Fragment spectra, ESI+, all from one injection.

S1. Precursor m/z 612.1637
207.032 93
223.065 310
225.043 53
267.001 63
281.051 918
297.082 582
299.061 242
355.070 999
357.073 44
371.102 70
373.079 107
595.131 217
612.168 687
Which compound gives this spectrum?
No confident match or formula. Observed at 5.4 min.

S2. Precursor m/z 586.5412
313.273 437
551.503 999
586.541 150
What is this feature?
Fragments are those of a diacylglycerol. Mass fits DG 16:0_16:0, C35H68O5, as [M+NH4]+. Observed at 8.0 min.
Annotated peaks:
m/z 313.273 C19H37O3+
m/z 551.503 C35H67O4+ loss of H2O + NH3
m/z 586.541 C35H72NO5+ precursor

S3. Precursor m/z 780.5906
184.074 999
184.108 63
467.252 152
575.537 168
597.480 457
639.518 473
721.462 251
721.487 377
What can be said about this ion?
Formula only (level 4): ion C45H83NO7P+; adduct uncertain. Observed at 6.9 min.
Annotated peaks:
m/z 575.537 C38H71O3+

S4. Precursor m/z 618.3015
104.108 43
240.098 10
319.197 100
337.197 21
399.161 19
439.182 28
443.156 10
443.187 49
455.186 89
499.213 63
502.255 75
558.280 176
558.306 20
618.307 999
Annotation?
Unassigned. Observed at 1.4 min.

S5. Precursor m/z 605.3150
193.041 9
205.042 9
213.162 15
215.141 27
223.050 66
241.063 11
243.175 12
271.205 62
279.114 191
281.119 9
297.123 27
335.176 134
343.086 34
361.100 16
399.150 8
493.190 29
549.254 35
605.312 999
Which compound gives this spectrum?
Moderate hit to Bis (2,4-di-tert-butylphenyl) pentaerythritol diphosphite, CC(C)(C)c1ccc(OP2OCC3(CO2)COP(Oc2ccc(C(C)(C)C)cc2C(C)(C)C)OC3)c(C(C)(C)C)c1; C33H50O6P2 as [M+H]+. The formula is firmer than the structure. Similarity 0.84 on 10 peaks. Observed at 7.4 min.
Annotated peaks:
m/z 213.162 C16H21+
m/z 243.175 C17H23O+
m/z 271.205 C19H27O+
m/z 279.114 C15H20O3P+
m/z 605.312 C33H51O6P2+ precursor

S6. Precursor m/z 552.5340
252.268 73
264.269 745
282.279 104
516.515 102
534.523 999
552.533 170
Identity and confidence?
Level 3: Cer 18:1;O2/17:0 | C35H69NO3 | [M+H]+. Observed at 7.2 min.
Annotated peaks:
m/z 252.268 C17H34N+
m/z 264.269 C18H34N+
m/z 282.279 C18H36NO+
m/z 516.515 C35H66NO+ loss of 2 H2O
m/z 534.523 C35H68NO2+ loss of H2O
m/z 552.533 C35H70NO3+ precursor

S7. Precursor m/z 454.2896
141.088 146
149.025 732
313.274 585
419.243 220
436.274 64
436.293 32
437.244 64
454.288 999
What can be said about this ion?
Lipid: LPE 16:0 (C21H44NO7P, [M+H]+). Observed at 1.8 min.
Annotated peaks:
m/z 313.274 C19H37O3+
m/z 454.288 C21H45NO7P+ precursor

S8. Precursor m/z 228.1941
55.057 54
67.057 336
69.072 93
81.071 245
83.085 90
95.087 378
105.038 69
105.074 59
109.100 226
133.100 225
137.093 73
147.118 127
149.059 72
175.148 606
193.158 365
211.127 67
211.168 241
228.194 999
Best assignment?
Composition C13H26NO2+; not identified further. Likely class: Fatty Acyls. Estimated probability 1.00. Observed at 2.0 min.
Annotated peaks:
m/z 83.085 C6H11+
m/z 109.100 C8H13+
m/z 133.100 C10H13+ loss of C3H13NO2
m/z 175.148 C13H19+ loss of 2 H2O + NH3
m/z 193.158 C13H21O+ loss of H2O + NH3
m/z 211.168 C13H23O2+ loss of NH3
m/z 228.194 C13H26NO2+ precursor

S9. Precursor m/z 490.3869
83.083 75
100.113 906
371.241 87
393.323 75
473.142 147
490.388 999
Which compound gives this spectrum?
Ion C30H52NO4+, likely [M+H]+ of C30H51NO4; structure open. Likely class: Steroids and steroid derivatives. Estimated probability 0.95. Observed at 3.7 min.
Annotated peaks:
m/z 100.113 C6H14N+
m/z 490.388 C30H52NO4+ precursor

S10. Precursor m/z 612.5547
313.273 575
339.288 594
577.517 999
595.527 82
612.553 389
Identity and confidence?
Head-group and chain ions give diacylglycerol: DG 16:0_18:1, C37H70O5, [M+NH4]+. Observed at 8.0 min.
Annotated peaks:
m/z 313.273 C19H37O3+
m/z 339.288 C21H39O3+
m/z 577.517 C37H69O4+ loss of H2O + NH3
m/z 595.527 C37H71O5+ loss of NH3
m/z 612.553 C37H74NO5+ precursor

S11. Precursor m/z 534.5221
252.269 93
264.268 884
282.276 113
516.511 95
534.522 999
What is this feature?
Composition C35H68NO2+; not identified further. Likely class: Sphingolipids. Estimated probability 1.00. Observed at 7.2 min.
Annotated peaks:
m/z 252.269 C17H34N+
m/z 264.268 C18H34N+
m/z 516.511 C35H66NO+ loss of H2O
m/z 534.522 C35H68NO2+ precursor

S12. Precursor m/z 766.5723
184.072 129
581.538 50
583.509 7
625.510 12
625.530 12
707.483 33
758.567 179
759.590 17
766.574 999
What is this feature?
Level 3: PC O-36:5 | C44H80NO7P | [M+H]+. Observed at 6.3 min.
Annotated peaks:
m/z 583.509 C39H67O3+
m/z 625.530 C38H74O4P+
m/z 766.574 C44H81NO7P+ precursor

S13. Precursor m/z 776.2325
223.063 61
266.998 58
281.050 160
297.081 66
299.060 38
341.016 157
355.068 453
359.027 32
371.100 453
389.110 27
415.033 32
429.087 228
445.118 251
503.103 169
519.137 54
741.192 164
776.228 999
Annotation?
Unknown. Observed at 5.6 min.

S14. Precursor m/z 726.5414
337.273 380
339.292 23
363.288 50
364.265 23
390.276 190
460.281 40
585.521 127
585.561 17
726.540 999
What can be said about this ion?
[M+H]+ of PE O-36:4, C41H76NO7P. Estimated probability 0.98. Observed at 6.9 min.
Annotated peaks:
m/z 337.273 C21H37O3+
m/z 363.288 C23H39O3+
m/z 364.265 C25H34NO+
m/z 390.276 C20H41NO4P+
m/z 460.281 C23H43NO6P+
m/z 585.521 C39H69O3+
m/z 585.561 C40H73O2+
m/z 726.540 C41H77NO7P+ precursor

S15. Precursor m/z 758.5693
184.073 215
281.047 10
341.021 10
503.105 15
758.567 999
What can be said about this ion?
phosphatidylcholine; PC 34:2; C42H80NO8P; [M+H]+. Observed at 3.0 min.
Annotated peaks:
m/z 184.073 C5H15NO4P+
m/z 758.567 C42H81NO8P+ precursor

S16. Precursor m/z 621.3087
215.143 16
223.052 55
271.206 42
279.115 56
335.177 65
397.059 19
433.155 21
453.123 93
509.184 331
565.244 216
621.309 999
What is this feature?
Ion C33H51O7P2+, likely [M+H]+ of C33H50O7P2; structure open. Likely class: Benzene and substituted derivatives. Estimated probability 0.94. Observed at 4.8 min.
Annotated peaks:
m/z 215.143 C15H19O+
m/z 223.052 C11H12O3P+
m/z 271.206 C19H27O+
m/z 397.059 C17H19O7P2+
m/z 433.155 C19H31O7P2+
m/z 453.123 C21H27O7P2+
m/z 509.184 C25H35O7P2+
m/z 565.244 C29H43O7P2+ loss of C4H8
m/z 621.309 C33H51O7P2+ precursor
Structure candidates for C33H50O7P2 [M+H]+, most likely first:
CC(C)(C)c1ccc(OP2OCC3(CO2)COP(=O)(Oc2ccc(C(C)(C)C)cc2C(C)(C)C)OC3)c(C(C)(C)C)c1: 30%
CC(C)(C)c1ccc(OP2(=O)OCC3(CO2)COP(=O)(c2ccc(C(C)(C)C)cc2C(C)(C)C)OC3)c(C(C)(C)C)c1 (in silico): 4%
none of these: 66%

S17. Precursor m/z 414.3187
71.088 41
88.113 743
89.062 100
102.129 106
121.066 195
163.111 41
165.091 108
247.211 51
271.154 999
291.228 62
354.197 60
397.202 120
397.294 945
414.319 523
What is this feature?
Composition C23H44NO5+; not identified further. Estimated probability 0.99. Observed at 1.6 min.
Annotated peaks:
m/z 121.066 C8H9O+
m/z 163.111 C11H15O+
m/z 165.091 C10H13O2+
m/z 271.154 C14H23O5+
m/z 397.294 C23H41O5+ loss of NH3
m/z 414.319 C23H44NO5+ precursor

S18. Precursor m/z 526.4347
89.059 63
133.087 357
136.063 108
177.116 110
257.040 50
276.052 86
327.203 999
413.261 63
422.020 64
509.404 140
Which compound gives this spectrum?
No confident match or formula. Observed at 5.5 min.

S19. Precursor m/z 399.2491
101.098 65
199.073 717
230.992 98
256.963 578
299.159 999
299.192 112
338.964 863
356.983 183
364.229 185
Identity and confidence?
Unassigned. Observed at 7.4 min.

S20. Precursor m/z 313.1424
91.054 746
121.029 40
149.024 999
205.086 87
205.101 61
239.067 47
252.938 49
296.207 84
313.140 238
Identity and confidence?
[M+H]+ of C19H20O4: Benzyl butyl phthalate, CCCCOC(=O)c1ccccc1C(=O)OCc1ccccc1, or an isomer much like it. Likely class: Benzene and substituted derivatives. Estimated probability 0.95. Observed at 0.2 min.
Annotated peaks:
m/z 91.054 C7H7+
m/z 121.029 C7H5O2+
m/z 149.024 C8H5O3+
m/z 205.086 C12H13O3+
m/z 205.101 C16H13+
m/z 313.140 C19H21O4+ precursor
Structure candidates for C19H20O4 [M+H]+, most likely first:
Benzyl butyl phthalate, CCCCOC(=O)c1ccccc1C(=O)OCc1ccccc1: 41%
none of these: 59%

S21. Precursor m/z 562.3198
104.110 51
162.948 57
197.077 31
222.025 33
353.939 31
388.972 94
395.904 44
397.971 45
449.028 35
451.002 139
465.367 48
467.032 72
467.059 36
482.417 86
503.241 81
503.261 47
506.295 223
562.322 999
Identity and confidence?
Unassigned. Observed at 2.5 min.

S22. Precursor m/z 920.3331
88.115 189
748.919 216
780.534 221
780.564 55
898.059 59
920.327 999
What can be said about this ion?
No confident match or formula. Observed at 6.3 min.

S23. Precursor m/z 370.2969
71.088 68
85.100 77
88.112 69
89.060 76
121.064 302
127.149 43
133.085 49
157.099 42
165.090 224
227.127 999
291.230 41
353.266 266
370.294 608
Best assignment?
Composition C21H40NO4+; not identified further. Likely class: Phenol ethers. Estimated probability 1.00. Observed at 1.7 min.
Annotated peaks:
m/z 121.064 C8H9O+
m/z 127.149 C9H19+
m/z 165.090 C10H13O2+
m/z 227.127 C12H19O4+
m/z 291.230 C19H31O2+ loss of C2H9NO2
m/z 353.266 C21H37O4+ loss of NH3
m/z 370.294 C21H40NO4+ precursor

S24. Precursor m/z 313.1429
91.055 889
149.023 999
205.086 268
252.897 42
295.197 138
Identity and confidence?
[M+H]+ of C19H20O4: Benzyl butyl phthalate, CCCCOC(=O)c1ccccc1C(=O)OCc1ccccc1, or an isomer much like it. Likely class: Benzene and substituted derivatives. Estimated probability 0.95. Observed at 1.1 min.
Annotated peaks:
m/z 91.055 C7H7+
m/z 149.023 C8H5O3+
m/z 205.086 C12H13O3+
Structure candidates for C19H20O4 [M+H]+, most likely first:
Benzyl butyl phthalate, CCCCOC(=O)c1ccccc1C(=O)OCc1ccccc1: 42%
none of these: 58%

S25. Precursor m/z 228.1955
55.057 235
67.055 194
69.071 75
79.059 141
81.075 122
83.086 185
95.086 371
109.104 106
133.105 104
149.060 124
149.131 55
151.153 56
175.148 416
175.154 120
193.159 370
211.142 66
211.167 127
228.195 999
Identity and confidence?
Composition C13H26NO2+; not identified further. Likely class: Fatty Acyls. Estimated probability 1.00. Observed at 2.3 min.
Annotated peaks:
m/z 67.055 C5H7+
m/z 83.086 C6H11+
m/z 95.086 C7H11+
m/z 149.131 C11H17+ loss of C2H9NO2
m/z 175.148 C13H19+ loss of 2 H2O + NH3
m/z 193.159 C13H21O+ loss of H2O + NH3
m/z 228.195 C13H26NO2+ precursor

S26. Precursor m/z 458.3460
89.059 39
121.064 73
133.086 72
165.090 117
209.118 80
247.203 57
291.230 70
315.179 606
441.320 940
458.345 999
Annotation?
Ion C25H48NO6+, likely [M+NH4]+ of C25H44O6; structure open. Likely class: Benzene and substituted derivatives. Estimated probability 0.99. Observed at 1.7 min.
Annotated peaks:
m/z 121.064 C8H9O+
m/z 165.090 C10H13O2+
m/z 209.118 C12H17O3+
m/z 315.179 C16H27O6+
m/z 441.320 C25H45O6+ loss of NH3
m/z 458.345 C25H48NO6+ precursor
Structure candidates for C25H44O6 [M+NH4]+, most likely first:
CCCCCCC(C)(C)c1ccc(OCCOCCOCCOCCOCCO)cc1: 50%
CCCCCCCCCc1ccc(OCCOCCOCCOCCOCCO)cc1: 6%
CCC(C)CCC(CC)c1ccc(OCCOCCOCCOCCOCCO)cc1: 4%
CCCCCC(C)(CC)c1ccc(OCCOCCOCCOCCOCCO)cc1: 4%
none of these: 36%

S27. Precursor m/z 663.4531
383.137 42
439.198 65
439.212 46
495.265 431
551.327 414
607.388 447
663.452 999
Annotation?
[M+H]+, C42H63O4P, C(C)(C)(C)c1cc(C(C)(C)C)ccc1OP(=O)(Oc1ccc(C(C)(C)C)cc1C(C)(C)C)Oc1ccc(C(C)(C)C)cc1C(C)(C)C, Tris(2,4-di-tert-butylphenyl)phosphate [level 2]. Compound class: Organic acids and derivatives / Organic phosphoric acids and derivatives. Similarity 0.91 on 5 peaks. Observed at 7.7 min.
Annotated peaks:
m/z 495.265 C30H40O4P+
m/z 551.327 C34H48O4P+
m/z 607.388 C38H56O4P+ loss of C4H8
m/z 663.452 C42H64O4P+ precursor

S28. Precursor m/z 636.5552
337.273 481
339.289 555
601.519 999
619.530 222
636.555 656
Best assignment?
diacylglycerol; DG 18:1_18:2; C39H70O5; [M+NH4]+. Observed at 7.8 min.
Annotated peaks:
m/z 337.273 C21H37O3+
m/z 339.289 C21H39O3+
m/z 601.519 C39H69O4+ loss of H2O + NH3
m/z 619.530 C39H71O5+ loss of NH3
m/z 636.555 C39H74NO5+ precursor

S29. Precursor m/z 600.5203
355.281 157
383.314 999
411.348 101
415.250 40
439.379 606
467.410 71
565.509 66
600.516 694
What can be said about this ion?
[M+NH4]+ of TG 32:0, C35H66O6 (rule-based lipid annotation). Observed at 7.8 min.
Annotated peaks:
m/z 383.314 C23H43O4+
m/z 411.348 C25H47O4+
m/z 439.379 C27H51O4+
m/z 467.410 C29H55O4+
m/z 600.516 C35H70NO6+ precursor

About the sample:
Study design: Plasma lipidomics of patients with metabolic syndrome across several clinic visits, compared with control subjects. Pooled plasma, experiment pools and lipid standards serve as quality controls.
Run details: run type: pooled QC
Data set: Metabolomics Workbench ST000663 - GNPS - Metabolic Syndrome Plasma Lipidomics
MassIVE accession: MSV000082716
